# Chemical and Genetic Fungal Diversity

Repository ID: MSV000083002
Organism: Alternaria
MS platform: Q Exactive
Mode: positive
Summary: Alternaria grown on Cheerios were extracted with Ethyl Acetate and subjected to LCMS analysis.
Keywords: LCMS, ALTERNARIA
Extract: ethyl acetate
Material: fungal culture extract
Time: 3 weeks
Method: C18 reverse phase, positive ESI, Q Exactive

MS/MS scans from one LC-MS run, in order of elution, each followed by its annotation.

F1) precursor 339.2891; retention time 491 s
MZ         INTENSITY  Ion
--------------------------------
55.0546    166        C4H7+
57.0338    147        C3H5O+
57.0702    163        C4H9+
67.0544    188        C5H7+
69.0700    390        C5H9+
71.0856    110        C5H11+
81.0700    288        C6H9+
83.0855    393        C6H11+
93.0700    108        C7H9+
95.0856    333        C7H11+
97.1013    264        C7H13+
107.0856   103        C8H11+
109.1013   194        C8H13+
111.1168   86         C8H15+
121.1012   184
135.1169   156        C10H15+
265.2527   122        C18H33O+ (loss of C3H6O2)
339.2894   999        C21H39O3+ precursor
ID: Composition C21H39O3+; not identified further. Class: Glycerolipids. (p = 1.00)

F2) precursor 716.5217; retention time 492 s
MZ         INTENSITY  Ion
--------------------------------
57.0702    48         C4H9+
67.0544    39
69.0700    30
71.0856    43         C5H11+
81.0699    55         C6H9+
83.0855    33
85.1012    28
95.0856    67         C7H11+
109.1012   33
184.0734   45         C5H15NO4P+
282.2791   188        C18H36NO+
306.2790   999        C20H36NO+
307.2824   128
313.2736   234        C19H37O3+
314.2772   30
337.2732   40
575.5028   124        C37H67O4+
576.5057   29
ID: [M+H]+ of PE 34:2, C39H74NO8P. (p = 0.93)

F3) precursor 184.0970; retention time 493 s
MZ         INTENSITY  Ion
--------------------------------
55.0546    26         C4H7+
81.0700    38         C6H9+
83.0491    28         C5H7O+
93.0699    32         C7H9+ (loss of C2H5NO3)
97.0648    45         C6H9O+ (loss of C3H5NO2)
111.0441   65         C6H7O2+ (loss of C3H7NO)
121.0648   39         C8H9O+ (loss of CH5NO2)
123.0441   70         C7H7O2+ (loss of C2H7NO)
125.0598   300        C7H9O2+ (loss of C2H5NO)
139.0754   387        C8H11O2+ (loss of CH3NO)
141.9835   33
142.0499   51         C6H8NO3+ (loss of C3H6)
142.0863   44         C7H12NO2+ (loss of C2H2O)
157.0861   48         C8H13O3+ (loss of HCN)
165.0911   64
166.0857   98         C9H12NO2+ (loss of H2O)
167.0703   230        C9H11O3+ (loss of NH3)
184.0964   999        C9H14NO3+ precursor
ID: Likely formula C9H13NO3 ([M+H]+, ion C9H14NO3+). (p = 0.92).
Structure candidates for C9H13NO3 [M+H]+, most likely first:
  3-Aipta, CC(=O)C1=C(O)C(C(C)C)NC1=O 0.20
  something else 0.80

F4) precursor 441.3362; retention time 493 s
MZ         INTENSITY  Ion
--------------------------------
57.0702    257        C4H9+
69.0700    999        C5H9+
71.0492    871        C4H7O+
81.0700    280        C6H9+
83.0856    338        C6H11+
85.0648    548        C5H9O+
95.0855    263        C7H11+
107.0856   296        C8H11+
109.1013   188        C8H13+
113.0598   224        C6H9O2+
123.1169   201        C9H15+
125.1326   274        C9H17+
161.1325   212        C12H17+
165.0911   248        C10H13O2+
201.1639   320        C15H21+
301.2162   277        C20H29O2+
315.2318   475        C21H31O2+
441.3391   757        C29H45O3+ precursor
ID: Composition C29H45O3+; not identified further. (p = 1.00)

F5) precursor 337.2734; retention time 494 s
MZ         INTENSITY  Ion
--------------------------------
55.0546    178        C4H7+
57.0338    149        C3H5O+
67.0544    379        C5H7+
69.0700    348        C5H9+
79.0543    83         C6H7+
81.0700    553        C6H9+
83.0856    221        C6H11+
93.0700    140        C7H9+
95.0856    497        C7H11+
97.1012    152        C7H13+
107.0856   113        C8H11+
109.1013   258        C8H13+
119.0858   84         C9H11+
121.1013   116
123.1168   114        C9H15+
189.0057   92
231.9551   99
337.2742   999        C21H37O3+ precursor
ID: Composition C21H37O3+; not identified further. (p = 1.00)

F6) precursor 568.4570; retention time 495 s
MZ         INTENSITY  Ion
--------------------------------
57.0702    21
62.0603    45         C2H8NO+
67.0544    23
81.0699    139        C6H9+
84.0808    59         C5H10N+
95.0856    29
102.0914   301        C5H12NO+
123.1168   405        C9H15+
311.2944   463        C20H39O2+
312.2977   51
328.3213   26
368.3521   999        C23H46NO2+
369.3553   123
394.3676   43         C25H48NO2+
568.4569   589        C33H62NO6+ precursor
ID: Composition C33H62NO6+; not identified further. Class: Fatty Acyls. (p = 0.99)

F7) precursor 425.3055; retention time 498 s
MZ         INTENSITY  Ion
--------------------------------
57.0702    218        C4H9+
69.0700    999        C5H9+
81.0700    271        C6H9+
83.0855    315        C6H11+
93.0699    110        C7H9+
95.0855    208        C7H11+
107.0856   182        C8H11+
109.1012   152        C8H13+
121.1012   128
123.1169   142        C9H15+
125.1327   105        C9H17+
189.0911   370        C12H13O2+
231.1382   145        C15H19O2+
283.1696   177        C19H23O2+
301.1793   104        C19H25O3+
327.2317   346        C22H31O2+ (loss of C6H10O)
407.2946   451        C28H39O2+ (loss of H2O)
425.3050   826        C28H41O3+ precursor
ID: Composition C28H41O3+; not identified further. (p = 1.00)

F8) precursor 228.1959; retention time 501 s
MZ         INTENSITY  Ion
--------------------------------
55.0546    148        C4H7+
67.0544    255        C5H7+
69.0700    206        C5H9+
81.0699    400        C6H9+
83.0855    435        C6H11+
95.0855    999        C7H11+
97.1012    318        C7H13+
109.1012   646        C8H13+
111.0805   126        C7H11O+
119.0856   161        C9H11+
133.1012   206        C10H13+ (loss of C3H13NO2)
147.1168   128        C11H15+ (loss of C2H11NO2)
151.1481   120        C11H19+ (loss of C2H7NO2)
163.9649   166
175.1482   764        C13H19+ (loss of 2 H2O + NH3)
193.1588   384        C13H21O+ (loss of H2O + NH3)
211.1692   134        C13H23O2+ (loss of NH3)
228.1962   174        C13H26NO2+ precursor
ID: Composition C13H26NO2+; not identified further. Class: Fatty Acyls. (p = 1.00)

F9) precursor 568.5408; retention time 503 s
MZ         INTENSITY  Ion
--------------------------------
72.0808    26
113.0961   52         C7H13O+
170.1539   999        C10H20NO+
171.1574   44
184.1696   107        C11H22NO+
368.3517   30
382.3676   47         C24H48NO2+
550.5321   21
551.5161   30
568.5405   879        C34H70N3O3+ precursor
ID: Best formula C34H69N3O3 as [M+H]+; not identified further.

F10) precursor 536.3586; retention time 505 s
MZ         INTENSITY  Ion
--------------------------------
57.0702    177        C4H9+
71.0856    154        C5H11+
81.0699    87         C6H9+
83.0855    84         C6H11+
85.1012    100        C6H13+
95.0856    132        C7H11+
147.0805   156        C10H11O+
161.0597   92         C10H9O2+
176.0706   127        C10H10NO2+
189.0913   200        C12H13O2+
204.1020   97         C12H14NO2+
205.0861   106        C12H13O3+
207.1018   104        C12H15O3+
208.0968   999        C11H14NO3+
224.0918   237        C11H14NO4+
234.1123   82         C13H16NO3+
248.0917   128        C13H14NO4+
280.1180   81         C14H18NO5+
ID: Likely formula C30H49NO7 ([M+H]+, ion C30H50NO7+). (p = 0.87)

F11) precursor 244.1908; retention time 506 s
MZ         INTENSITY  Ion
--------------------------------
55.0546    194        C4H7+
57.0702    113        C4H9+
67.0544    143        C5H7+
69.0700    288        C5H9+
81.0699    512        C6H9+
83.0855    669        C6H11+
93.0699    144        C7H9+
95.0855    283        C7H11+
97.0648    119        C6H9O+
97.1012    641        C7H13+
107.0855   271        C8H11+
111.0805   143        C7H11O+
121.1012   330
163.1481   999        C12H19+ (loss of CH7NO3)
181.1587   841        C12H21O+ (loss of CH5NO2)
198.1852   125        C12H24NO+ (loss of CH2O2)
226.1802   209        C13H24NO2+ (loss of H2O)
244.1908   195        C13H26NO3+ precursor
ID: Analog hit: Brassylic acid | O=C(O)CCCCCCCCCCCC(=O)O | [M+H]+ | delta -0.9840 | +HN -O. 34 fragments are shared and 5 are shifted. That gives C13H25NO3 ([M+H]+). Suggests O replaced by NH (such as acid to amide). The formula is firmer than the structure.

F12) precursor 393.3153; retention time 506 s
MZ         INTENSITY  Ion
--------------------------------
57.0702    208        C4H9+
69.0700    999        C5H9+
81.0700    162        C6H9+
83.0856    320        C6H11+
95.0856    139        C7H11+
109.1012   112        C8H13+
125.1326   101        C9H17+
149.0234   126
154.0499   97
157.1013   131        C12H13+
182.1178   170
196.0970   108
213.1638   140        C16H21+
249.1638   134        C19H21+
251.1794   144        C19H23+
267.1744   128        C19H23O+
375.3044   184        C28H39+ (loss of H2O)
393.3145   559        C28H41O+ precursor
ID: Composition C28H41O+; not identified further. Class: Steroids and steroid derivatives. (p = 0.98)

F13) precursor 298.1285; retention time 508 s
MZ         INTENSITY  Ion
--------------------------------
71.0856    92         C5H11+
81.0700    105        C6H9+
95.0856    120        C7H11+
109.1012   74         C8H13+
133.0648   71         C9H9O+
148.0394   225        C8H6NO2+
148.0756   106        C9H10NO+
158.0601   73         C10H8NO+
161.0598   102        C10H9O2+
176.0707   361        C10H10NO2+
189.0917   80         C12H13O2+
192.0656   146        C10H10NO3+
208.0969   999        C11H14NO3+ (loss of C3H6O3)
209.1004   83
256.2637   195
257.0423   228
279.2321   80
280.1180   120        C14H18NO5+ (loss of H2O)
ID: Ion formula probably C14H20NO6+. (p = 0.81)

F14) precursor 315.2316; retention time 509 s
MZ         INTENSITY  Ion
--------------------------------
57.0702    102        C4H9+
69.0700    410        C5H9+
71.0856    50         C5H11+
74.0237    68
81.0699    102        C6H9+
83.0856    140        C6H11+
93.0700    97         C7H9+
95.0856    130        C7H11+
107.0856   125        C8H11+
121.1012   91
135.1169   57         C10H15+
145.1012   51         C11H13+
149.1326   187        C11H17+
191.1068   53         C12H15O2+
250.2531   114
268.2637   70
296.2585   62
315.2319   999        C21H31O2+ precursor
ID: Composition C21H31O2+; not identified further. (p = 1.00)

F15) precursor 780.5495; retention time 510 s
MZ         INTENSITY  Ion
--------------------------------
57.0702    52         C4H9+
67.0544    66         C5H7+
71.0856    45         C5H11+
81.0699    95         C6H9+
86.0964    449        C5H12N+
95.0855    94         C7H11+
109.1012   47         C8H13+
124.9999   42
146.9818   886        C2H5NaO4P+
184.0734   999
188.0085   43         C4H8NNaO4P+
309.2787   69         C20H37O2+
575.5030   95
597.4850   278
598.4888   66
721.4769   195        C39H71NaO8P+ (loss of C3H9N)
722.4805   47
780.5508   229        C42H80NNaO8P+ precursor
ID: Composition C42H80NNaO8P+; not identified further. Class: Glycerophospholipids. (p = 0.99)

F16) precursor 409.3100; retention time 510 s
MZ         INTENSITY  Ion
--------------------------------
55.0546    34
57.0702    179        C4H9+
67.0544    34
69.0700    999        C5H9+
81.0700    59         C6H9+
83.0856    306        C6H11+
95.0856    43         C7H11+
109.1012   57         C8H13+
125.1326   294        C9H17+
155.0856   58         C12H11+
171.1169   65         C13H15+
183.1170   66         C14H15+
223.1479   34
249.1638   65         C19H21+
265.1589   66         C19H21O+
267.1744   107        C19H23O+
391.2994   58         C28H39O+ (loss of H2O)
409.3102   231        C28H41O2+ precursor
ID: Composition C28H41O2+; not identified further. (p = 0.97).
Structure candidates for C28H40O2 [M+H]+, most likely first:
  Tricholimbrin C, Cc1c2c(cc3c1CCC1(C)C3C(=O)CC1C(C)C=CC(C)C(C)C)CCC(O)C2 0.08
  Citreoanthrasteroide A, Cc1c2c(cc3c1C(=O)CC1(C)C3CCC1C(C)C=CC(C)C(C)C)CCC(O)C2 0.03
  something else 0.89

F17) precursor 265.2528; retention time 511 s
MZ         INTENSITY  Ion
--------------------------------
55.0546    124        C4H7+
57.0702    125        C4H9+
67.0544    166        C5H7+
69.0700    329        C5H9+
81.0700    315        C6H9+
83.0856    350        C6H11+
93.0700    101        C7H9+
95.0856    388        C7H11+
97.1013    296        C7H13+
107.0856   108        C8H11+
109.1013   243        C8H13+
111.1169   142        C8H15+
121.1012   270
123.1169   103        C9H15+
135.1169   257        C10H15+
149.1326   148        C11H17+
247.2421   299        C18H31+ (loss of H2O)
265.2527   999        C18H33O+ precursor
ID: C18H34O2, seen as [M+H-H2O]+: FA 18:1. The chain is known only by its carbons and double bonds. Belongs to fatty acid.

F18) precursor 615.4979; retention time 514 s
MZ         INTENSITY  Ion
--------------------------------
67.0544    714        C5H7+
69.0700    269        C5H9+
79.0543    245        C6H7+
81.0700    956        C6H9+
83.0856    238        C6H11+
93.0700    424        C7H9+
95.0856    897        C7H11+
107.0856   321        C8H11+
109.1013   469        C8H13+
119.0856   227        C9H11+
121.1013   363
123.1169   279        C9H15+
133.1013   227        C10H13+
135.1169   305        C10H15+
261.2215   291        C18H29O+
335.2580   497        C21H35O3+
337.2739   288        C21H37O3+
615.5008   999        C39H67O5+ precursor
ID: Composition C39H67O5+; not identified further. (p = 0.98)

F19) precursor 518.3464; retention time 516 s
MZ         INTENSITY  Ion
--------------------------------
57.0702    779        C4H9+
67.0544    269        C5H7+
71.0856    722        C5H11+
81.0700    467        C6H9+
83.0856    360        C6H11+
85.1012    486        C6H13+
95.0856    705        C7H11+
97.1013    231        C7H13+
109.1013   359        C8H13+
133.0649   260        C9H9O+
147.0805   249        C10H11O+
161.0598   942        C10H9O2+
176.0707   256        C10H10NO2+
178.0862   233        C10H12NO2+
189.0914   370        C12H13O2+
208.0969   999        C11H14NO3+
248.0918   387        C13H14NO4+
518.3490   294        C30H48NO6+ precursor
ID: Composition C30H48NO6+; not identified further. (p = 0.97)

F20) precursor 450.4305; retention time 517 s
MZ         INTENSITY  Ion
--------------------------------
84.0808    53         C5H10N+
102.0914   275        C5H12NO+
311.2945   309        C20H39O2+
312.2979   39
368.3521   999        C23H46NO2+ (loss of C6H10)
369.3554   148
404.3525   30
450.4311   134        C29H56NO2+ precursor
ID: Composition C29H56NO2+; not identified further. (p = 0.97)

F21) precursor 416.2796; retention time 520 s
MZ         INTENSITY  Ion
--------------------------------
58.0655    567        C3H8N+
81.0700    142        C6H9+
95.0856    153        C7H11+
119.0856   311        C9H11+
134.0965   283        C9H12N+
143.0815   150
149.0744   322
156.1021   307        C8H14NO2+
161.1325   232        C12H17+
168.1021   275        C9H14NO2+
200.0919   983        C9H14NO4+
214.1074   237        C10H16NO4+
271.2058   340        C19H27O+
312.1706   231
338.3053   185
380.2593   188        C25H34NO2+ (loss of 2 H2O)
398.2693   999        C25H36NO3+ (loss of H2O)
399.2733   188
ID: Likely formula C25H37NO4 ([M+H]+, ion C25H38NO4+). (p = 0.92).
Structure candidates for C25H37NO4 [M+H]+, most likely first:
  CC1CC(C)C2C(C=CC(C3(C)OC3C)C2C(=O)C2=C(O)C(C(C)C)N(C)C2=O)C1 0.17
  something else 0.83

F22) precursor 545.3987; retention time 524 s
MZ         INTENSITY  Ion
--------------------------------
57.0703    79         C4H9+
71.0856    86         C5H11+
72.0445    144        C3H6NO+
78.0373    98         C2H8NS+
81.0700    79         C6H9+
95.0856    103        C7H11+
102.0373   166        C4H8NS+
114.0373   81         C5H8NS+
131.0638   140        C5H11N2S+
132.0479   189        C5H10NOS+
149.0744   805        C5H13N2OS+
261.1269   145
267.2685   122        C18H35O+
338.3054   621        C21H40NO2+
415.3354   999        C23H47N2O2S+
416.3384   124
527.3880   455        C29H55N2O4S+ (loss of H2O)
528.3909   81
ID: Likely formula C29H56N2O5S ([M+H]+, ion C29H57N2O5S+). Class: Fatty Acyls. (p = 0.96).
Structure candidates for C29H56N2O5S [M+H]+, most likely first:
  CCCCCCCCCCCCCCCCCC(=O)SCCNC(=O)CCNC(=O)C(O)C(C)(C)CO (in silico) 0.21
  something else 0.79

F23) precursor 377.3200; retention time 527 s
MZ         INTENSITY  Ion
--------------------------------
57.0702    226        C4H9+
69.0700    999        C5H9+
81.0700    191        C6H9+
83.0856    296        C6H11+
95.0856    94         C7H11+
109.1012   90         C8H13+
123.1169   65         C9H15+
125.1326   119        C9H17+
157.1013   277        C12H13+
159.1169   169        C12H15+
183.1169   97         C14H15+
197.1327   85         C15H17+
211.1483   73         C16H19+
251.1795   189        C19H23+
252.1864   101        C19H24+•
253.1948   114        C19H25+
293.2265   118        C22H29+ (loss of C6H12)
377.3201   874        C28H41+ precursor
ID: Composition C28H41+; not identified further. Class: Steroids and steroid derivatives. (p = 1.00)

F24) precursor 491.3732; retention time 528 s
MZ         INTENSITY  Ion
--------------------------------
67.0544    844        C5H7+
69.0700    122        C5H9+
79.0543    92         C6H7+
81.0699    503        C6H9+
83.0855    142        C6H11+
91.0542    90         C7H7+
93.0700    179        C7H9+
95.0856    450        C7H11+
107.0856   118        C8H11+
109.1012   999        C8H13+
119.0856   136        C9H11+
121.1012   122
123.1168   114        C9H15+
133.1013   100        C10H13+
173.1176   220        C9H17O3+
399.3253   94         C27H43O2+ (loss of C3H8O3)
473.3635   103        C30H49O4+ (loss of H2O)
491.3738   922        C30H51O5+ precursor
ID: Composition C30H51O5+; not identified further. (p = 0.98)

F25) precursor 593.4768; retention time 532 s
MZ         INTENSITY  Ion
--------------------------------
67.0544    531        C5H7+
69.0700    131        C5H9+
71.0856    124        C5H11+
81.0699    825        C6H9+
83.0855    119        C6H11+
95.0856    728        C7H11+
99.0805    119        C6H11O+
107.0856   117        C8H11+
109.1012   476        C8H13+
113.0961   132        C7H13O+
121.1012   130
123.1169   362        C9H15+
135.1169   109        C10H15+
137.1326   181        C10H17+
147.1170   107        C11H15+
261.2215   157        C18H29O+
279.2319   999        C18H31O2+
297.2422   106        C18H33O3+
ID: Composition C36H65O6+; not identified further. (p = 0.99)

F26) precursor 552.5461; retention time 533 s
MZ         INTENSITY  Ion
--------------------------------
57.0702    38         C4H9+
60.0447    25
72.0808    34         C4H10N+
81.0699    20
95.0856    22
109.0648   42         C7H9O+
112.1121   20
127.1118   37         C8H15O+
170.1540   265        C10H20NO+
181.1224   21
184.1697   842        C11H22NO+
185.1732   49
298.2743   21
352.3575   70         C23H46NO+
366.3726   21
534.5448   21
535.5214   26
552.5478   999        C34H70N3O2+ precursor
ID: Likely formula C34H69N3O2 ([M+H]+, ion C34H70N3O2+). Class: Fatty Acyls. (p = 0.96)

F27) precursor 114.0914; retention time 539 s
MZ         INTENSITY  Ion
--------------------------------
55.0183    5          C3H3O+ (loss of C3H9N)
55.0546    6          C4H7+ (loss of C2H5NO)
67.0544    7          C5H7+ (loss of CH5NO)
68.0496    17         C4H6N+ (loss of C2H6O)
69.0336    100        C4H5O+ (loss of C2H7N)
69.0700    51         C5H9+ (loss of CH3NO)
70.0291    9          C3H4NO+ (loss of C3H8)
70.0370    14
70.0653    5          C4H8N+ (loss of C2H4O)
71.0856    5          C5H11+ (loss of HNCO)
72.0810    19         C4H10N+ (loss of C2H2O)
79.0543    47         C6H7+ (loss of H2O + NH3)
86.0601    9          C4H8NO+ (loss of C2H4)
86.0964    7          C5H12N+ (loss of CO)
96.0809    38         C6H10N+ (loss of H2O)
97.0649    14         C6H9O+ (loss of NH3)
114.0914   999        C6H12NO+ precursor
ID: Composition C6H12NO+; not identified further. (p = 1.00)

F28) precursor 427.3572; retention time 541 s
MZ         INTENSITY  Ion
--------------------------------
69.0700    239        C5H9+
81.0699    173        C6H9+
83.0856    118        C6H11+
95.0856    128        C7H11+
97.0649    66         C6H9O+
97.1013    81         C7H13+
107.0856   91         C8H11+
109.0649   66         C7H9O+
109.1013   106        C8H13+
121.1013   77
133.1012   66         C10H13+
135.1169   72         C10H15+
147.1170   67         C11H15+
159.1168   64         C12H15+
161.1325   71         C12H17+
175.1119   81         C12H15O+
409.3491   88
427.3575   999        C29H47O2+ precursor
ID: Likely formula C29H46O2 ([M+H]+, ion C29H47O2+). Class: Steroids and steroid derivatives. (p = 0.91)

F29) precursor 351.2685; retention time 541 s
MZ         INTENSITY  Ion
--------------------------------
95.0855    132        C7H11+
107.0856   117        C8H11+
109.1012   133        C8H13+
119.0856   84         C9H11+
121.1013   82
135.0805   340        C9H11O+
145.1012   216        C11H13+
159.1168   85         C12H15+
161.1324   82         C12H17+
173.1326   73         C13H17+
185.1326   98         C14H17+
187.1482   232        C14H19+
215.1795   187        C16H23+
227.1793   121        C17H23+
281.1904   111        C20H25O+ (loss of C5H10)
323.2733   185        C24H35+ (loss of CO)
333.2575   177        C25H33+ (loss of H2O)
351.2682   999        C25H35O+ precursor
ID: Composition C25H35O+; not identified further. This ion alone may not settle the call. (p = 0.95)
